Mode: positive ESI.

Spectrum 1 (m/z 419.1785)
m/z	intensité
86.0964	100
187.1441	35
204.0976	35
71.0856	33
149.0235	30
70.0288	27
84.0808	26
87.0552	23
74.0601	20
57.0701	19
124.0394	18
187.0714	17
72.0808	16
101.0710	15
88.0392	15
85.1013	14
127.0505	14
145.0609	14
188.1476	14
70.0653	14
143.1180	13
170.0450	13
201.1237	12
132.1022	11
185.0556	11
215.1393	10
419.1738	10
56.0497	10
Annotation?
Ion C16H27N4O9+, likely [M+H]+ of C16H26N4O9; structure open. Likely class: Polypeptides. tR 2.8 min.
Fragment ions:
- m/z 419.1738 precursor
- m/z 215.1393 C10H19N2O3+
- m/z 204.0976 C7H14N3O4+
- m/z 201.1237 C9H17N2O3+
- m/z 187.1441 C9H19N2O2+
- m/z 187.0714 C7H11N2O4+
- m/z 185.0556 C7H9N2O4+
- m/z 170.0450 C7H8NO4+
- m/z 149.0235 C8H5O3+
- m/z 145.0609 C5H9N2O3+
- m/z 143.1180 C7H15N2O+
- m/z 132.1022 C6H14NO2+
- m/z 127.0505 C5H7N2O2+
- m/z 124.0394 C6H6NO2+
- m/z 101.0710 C4H9N2O+
- m/z 88.0392 C3H6NO2+
- m/z 87.0552 C3H7N2O+
- m/z 86.0964 C5H12N+
- m/z 85.1013 C6H13+
- m/z 84.0808 C5H10N+
- m/z 74.0601 C3H8NO+
- m/z 72.0808 C4H10N+
- m/z 71.0856 C5H11+
- m/z 70.0653 C4H8N+
- m/z 70.0288 C3H4NO+
- m/z 57.0701 C4H9+
- m/z 56.0497 C3H6N+

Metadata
Source: Mus musculus
Instrument: Q Exactive
Sample: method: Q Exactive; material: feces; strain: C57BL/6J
Data set: Hyperglycemic Gut Antibiotic Resilience
